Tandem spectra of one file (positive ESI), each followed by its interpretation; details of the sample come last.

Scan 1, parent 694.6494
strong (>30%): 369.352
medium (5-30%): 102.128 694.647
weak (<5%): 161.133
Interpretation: The ion is C47H84NO2+. Class: Steroids and steroid derivatives. RT 744 s. CE 21.
Assigned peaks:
161.133: C12H17+
369.352: C27H45+
694.647: C47H84NO2+ (precursor)

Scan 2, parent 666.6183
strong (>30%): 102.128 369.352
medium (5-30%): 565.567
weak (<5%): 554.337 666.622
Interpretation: The ion is C45H80NO2+. Class: Steroids and steroid derivatives. RT 715 s. CE 21.
Assigned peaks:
369.352: C27H45+
666.622: C45H80NO2+ (precursor)

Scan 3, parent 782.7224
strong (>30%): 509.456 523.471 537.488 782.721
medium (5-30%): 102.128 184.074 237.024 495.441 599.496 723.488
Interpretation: The ion is C48H96NO6+. RT 690 s. CE 21.
Assigned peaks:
184.074: C9H12O4+•
495.441: C31H59O4+
509.456: C32H61O4+
523.471: C33H63O4+
537.488: C34H65O4+
782.721: C48H96NO6+ (precursor)

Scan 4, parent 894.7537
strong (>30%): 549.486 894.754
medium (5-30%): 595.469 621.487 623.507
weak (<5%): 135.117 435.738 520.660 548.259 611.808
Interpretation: C57H100NO6+; most likely C57H96O6 as [M+NH4]+. No structure assigned. Class: Glycerolipids. RT 688 s. CE 21.
Assigned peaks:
135.117: C10H15+
549.486: C35H65O4+
621.487: C41H65O4+
894.754: C57H100NO6+ (precursor)

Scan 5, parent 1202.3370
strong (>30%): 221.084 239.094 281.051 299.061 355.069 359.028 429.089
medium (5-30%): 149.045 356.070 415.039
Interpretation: Unassigned. RT 627 s. CE 21.

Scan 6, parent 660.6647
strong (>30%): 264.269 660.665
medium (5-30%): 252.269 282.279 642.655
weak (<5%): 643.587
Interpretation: The ion is C44H86NO2+. Class: Sphingolipids. RT 586 s. CE 21.
Assigned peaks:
252.269: C17H34N+
264.269: C18H34N+
282.279: C18H36NO+
642.655: C44H84NO+ (H2O lost)
660.665: C44H86NO2+ (precursor)

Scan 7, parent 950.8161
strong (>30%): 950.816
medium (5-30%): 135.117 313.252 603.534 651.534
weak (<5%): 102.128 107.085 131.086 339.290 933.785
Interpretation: The ion is C61H108NO6+. Class: Glycerolipids. RT 728 s. CE 21.
Assigned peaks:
107.085: C8H11+
131.086: C10H11+
135.117: C10H15+
313.252: C22H33O+
339.290: C21H39O3+
603.534: C39H71O4+
651.534: C43H71O4+
950.816: C61H108NO6+ (precursor)

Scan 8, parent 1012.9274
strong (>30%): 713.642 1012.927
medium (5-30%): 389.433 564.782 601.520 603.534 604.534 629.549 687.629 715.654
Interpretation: triacylglycerol; TG 62:4; C65H118O6; [M+NH4]+. Only the total of carbons and double bonds is known. RT 818 s. CE 21.
Assigned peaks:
601.520: C39H69O4+
603.534: C39H71O4+
629.549: C41H73O4+
687.629: C45H83O4+
1012.927: C65H122NO6+ (precursor)

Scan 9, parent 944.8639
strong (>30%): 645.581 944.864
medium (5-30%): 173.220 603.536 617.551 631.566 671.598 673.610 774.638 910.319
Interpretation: C60H114NO6+; most likely C60H110O6 as [M+NH4]+. No structure assigned. Class: Glycerolipids. RT 779 s. CE 21.
Assigned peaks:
603.536: C39H71O4+
617.551: C40H73O4+
631.566: C41H75O4+
645.581: C42H77O4+
671.598: C44H79O4+
944.864: C60H114NO6+ (precursor)

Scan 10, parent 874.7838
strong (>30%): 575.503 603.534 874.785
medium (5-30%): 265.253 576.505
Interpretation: triacylglycerol; TG 52:3; C55H100O6; [M+NH4]+. RT 715 s. CE 21.
Assigned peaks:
265.253: C18H33O+
575.503: C37H67O4+
603.534: C39H71O4+
874.785: C55H104NO6+ (precursor)

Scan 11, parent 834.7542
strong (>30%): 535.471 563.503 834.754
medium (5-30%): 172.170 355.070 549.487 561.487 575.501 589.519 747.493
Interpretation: The ion is C52H100NO6+. Class: Glycerolipids. RT 700 s. CE 21.
Assigned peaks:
172.170: C10H22NO+
535.471: C34H63O4+
549.487: C35H65O4+
561.487: C36H65O4+
563.503: C36H67O4+
589.519: C38H69O4+
834.754: C52H100NO6+ (precursor)

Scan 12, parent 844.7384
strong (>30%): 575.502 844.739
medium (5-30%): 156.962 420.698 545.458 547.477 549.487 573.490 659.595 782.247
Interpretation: Level 3: TG 50:4 | C53H94O6 | [M+NH4]+. RT 684 s. CE 21.
Assigned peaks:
545.458: C35H61O4+
549.487: C35H65O4+
575.502: C37H67O4+
659.595: C43H79O4+
844.739: C53H98NO6+ (precursor)

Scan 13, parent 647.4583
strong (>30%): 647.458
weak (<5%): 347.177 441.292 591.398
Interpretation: C42H64O3P+; most likely C42H63O3P as [M+H]+. No structure assigned. RT 593 s. CE 21.
Assigned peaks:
347.177: C20H28O3P+
591.398: C38H56O3P+ (C4H8 lost)
647.458: C42H64O3P+ (precursor)
Possible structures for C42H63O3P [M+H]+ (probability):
Irgafos 168, CC(C)(C)c1ccc(OP(Oc2ccc(C(C)(C)C)cc2C(C)(C)C)Oc2ccc(C(C)(C)C)cc2C(C)(C)C)c(C(C)(C)C)c1: 0.44
tris(3,5-ditert-butylphenyl) phosphite, CC(C)(C)c1cc(OP(Oc2cc(C(C)(C)C)cc(C(C)(C)C)c2)Oc2cc(C(C)(C)C)cc(C(C)(C)C)c2)cc(C(C)(C)C)c1: 0.03
other: 0.53

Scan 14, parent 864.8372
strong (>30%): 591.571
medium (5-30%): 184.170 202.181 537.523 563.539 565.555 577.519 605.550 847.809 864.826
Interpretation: Tentative composition C55H110NO5+. RT 792 s. CE 21.
Assigned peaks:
184.170: C11H22NO+
202.181: C11H24NO2+
537.523: C35H69O3+
563.539: C37H71O3+
565.555: C37H73O3+
591.571: C39H75O3+
847.809: C55H107O5+ (NH3 lost)

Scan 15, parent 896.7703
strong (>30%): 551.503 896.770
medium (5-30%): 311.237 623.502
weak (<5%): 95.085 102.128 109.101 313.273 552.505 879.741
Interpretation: Level 3: TG 54:6 | C57H98O6 | [M+NH4]+. Only the total of carbons and double bonds is known. RT 709 s. CE 21.
Assigned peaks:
95.085: C7H11+
102.128: C6H16N+
109.101: C8H13+
311.237: C22H31O+
313.273: C19H37O3+
551.503: C35H67O4+
623.502: C41H67O4+
879.741: C57H99O6+ (NH3 lost)
896.770: C57H102NO6+ (precursor)

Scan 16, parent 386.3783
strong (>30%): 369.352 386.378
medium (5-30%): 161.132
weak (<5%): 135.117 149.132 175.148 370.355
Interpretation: The ion is C27H48N+. Class: Steroids and steroid derivatives. RT 740 s. CE 21.
Assigned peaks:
135.117: C10H15+
149.132: C11H17+
161.132: C12H17+
175.148: C13H19+
369.352: C27H45+ (NH3 lost)
386.378: C27H48N+ (precursor)

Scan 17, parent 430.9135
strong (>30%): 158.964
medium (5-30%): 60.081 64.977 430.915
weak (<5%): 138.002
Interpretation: Unknown. RT 839 s. CE 21.

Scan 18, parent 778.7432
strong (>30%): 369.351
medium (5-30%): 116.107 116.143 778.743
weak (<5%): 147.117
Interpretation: The ion is C53H96NO2+. Class: Steroids and steroid derivatives. RT 824 s. CE 21.
Assigned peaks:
147.117: C11H15+
369.351: C27H45+
778.743: C53H96NO2+ (precursor)

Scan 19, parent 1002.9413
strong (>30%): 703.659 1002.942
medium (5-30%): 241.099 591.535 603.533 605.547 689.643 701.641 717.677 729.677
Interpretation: triacylglycerol; TG 61:2; C64H120O6; [M+NH4]+. RT 843 s. CE 21.
Assigned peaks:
591.535: C38H71O4+
603.533: C39H71O4+
689.643: C45H85O4+
703.659: C46H87O4+
717.677: C47H89O4+
729.677: C48H89O4+
1002.942: C64H124NO6+ (precursor)

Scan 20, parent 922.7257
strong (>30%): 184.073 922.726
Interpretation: Fragments are those of a phosphatidylcholine. Mass fits PC 46:4, C54H100NO8P, as [M+H]+. RT 584 s. CE 21.
Assigned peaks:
184.073: C5H15NO4P+
922.726: C54H101NO8P+ (precursor)

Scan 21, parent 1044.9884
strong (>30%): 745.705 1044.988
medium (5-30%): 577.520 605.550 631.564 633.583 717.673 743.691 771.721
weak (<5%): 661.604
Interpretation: Tentative composition C67H130NO6+. RT 873 s. CE 21.
Assigned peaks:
577.520: C37H69O4+
605.550: C39H73O4+
631.564: C41H75O4+
633.583: C41H77O4+
743.691: C49H91O4+
745.705: C49H93O4+
771.721: C51H95O4+
1044.988: C67H130NO6+ (precursor)

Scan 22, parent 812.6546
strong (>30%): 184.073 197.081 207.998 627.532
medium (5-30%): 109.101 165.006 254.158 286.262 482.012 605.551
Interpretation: Precursor ion composition C47H91NO7P+; no structure assigned. RT 630 s. CE 21.
Assigned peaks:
109.101: C8H13+
184.073: C5H15NO4P+
197.081: C10H13O4+
605.551: C39H73O4+

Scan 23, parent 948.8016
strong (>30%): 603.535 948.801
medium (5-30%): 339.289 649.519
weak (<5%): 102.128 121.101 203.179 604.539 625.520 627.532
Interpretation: triacylglycerol; TG 58:8; C61H102O6; [M+NH4]+. RT 720 s. CE 21.
Assigned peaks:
102.128: C6H16N+
121.101: C9H13+
203.179: C15H23+
339.289: C21H39O3+
603.535: C39H71O4+
625.520: C41H69O4+
649.519: C43H69O4+
948.801: C61H106NO6+ (precursor)

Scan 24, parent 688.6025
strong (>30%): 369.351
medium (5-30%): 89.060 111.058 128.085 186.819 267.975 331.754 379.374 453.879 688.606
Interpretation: [M+NH4]+ of CE 20:5, C47H74O2 (rule-based lipid annotation). RT 691 s. CE 21.
Assigned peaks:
369.351: C27H45+
688.606: C47H78NO2+ (precursor)

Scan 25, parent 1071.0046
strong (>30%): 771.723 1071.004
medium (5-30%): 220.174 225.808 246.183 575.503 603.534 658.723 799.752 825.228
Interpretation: Tentative composition C69H132NO6+. RT 879 s. CE 21.
Assigned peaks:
603.534: C39H71O4+
658.723: C46H92N+
771.723: C51H95O4+
799.752: C53H99O4+
1071.004: C69H132NO6+ (precursor)

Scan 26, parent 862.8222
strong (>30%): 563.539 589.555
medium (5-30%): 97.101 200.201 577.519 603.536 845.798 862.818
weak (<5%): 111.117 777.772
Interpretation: The ion is C55H108NO5+. Class: Glycerolipids. RT 772 s. CE 21.
Assigned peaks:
97.101: C7H13+
111.117: C8H15+
200.201: C12H26NO+
563.539: C37H71O3+
577.519: C37H69O4+
589.555: C39H73O3+
862.818: C55H108NO5+ (precursor)

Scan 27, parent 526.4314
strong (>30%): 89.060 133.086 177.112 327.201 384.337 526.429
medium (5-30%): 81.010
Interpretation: C27H60NO8+; most likely C27H56O8 as [M+NH4]+. No structure assigned. RT 975 s. CE 21.
Assigned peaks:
327.201: C14H31O8+
526.429: C27H60NO8+ (precursor)
Possible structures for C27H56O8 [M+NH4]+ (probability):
CCCCCCCCCCCCCOCCOCCOCCOCCOCCOCCOCCO: 0.19
CCCCCCCCCCCC(C)OCCOCCOCCOCCOCCOCCOCCO (in silico): 0.10
other: 0.71

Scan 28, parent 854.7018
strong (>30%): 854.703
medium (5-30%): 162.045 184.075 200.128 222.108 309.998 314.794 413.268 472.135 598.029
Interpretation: ether phosphatidylcholine; PC O-42:3; C50H96NO7P; [M+H]+. Only the total of carbons and double bonds is known. RT 631 s. CE 21.
Assigned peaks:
200.128: C10H18NO3+
413.268: C26H37O4+
854.703: C50H97NO7P+ (precursor)

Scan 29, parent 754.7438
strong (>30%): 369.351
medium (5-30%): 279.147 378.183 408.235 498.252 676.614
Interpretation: [M+NH4]+ of CE 24:0, C51H92O2 (rule-based lipid annotation). The spectrum gives chain length, not branching or attachment site. RT 844 s. CE 21.
Assigned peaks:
369.351: C27H45+

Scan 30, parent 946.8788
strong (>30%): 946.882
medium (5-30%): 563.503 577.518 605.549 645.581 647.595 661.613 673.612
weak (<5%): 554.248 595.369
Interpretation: triacylglycerol; TG 57:2; C60H112O6; [M+NH4]+. RT 797 s. CE 21.
Assigned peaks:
563.503: C36H67O4+
577.518: C37H69O4+
605.549: C39H73O4+
645.581: C42H77O4+
661.613: C43H81O4+
673.612: C44H81O4+
946.882: C60H116NO6+ (precursor)

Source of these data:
Source: Homo sapiens; human cytomegalovirus
MS platform: Thermo Orbitrap Exploris 240
Material: cultured primary fibroblast cells
Strain: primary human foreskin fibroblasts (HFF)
Method: positive mode, reversed phase C18
Treatment: HCMV infection with vehicle (water)
Time: 72 hours post infection
Sample: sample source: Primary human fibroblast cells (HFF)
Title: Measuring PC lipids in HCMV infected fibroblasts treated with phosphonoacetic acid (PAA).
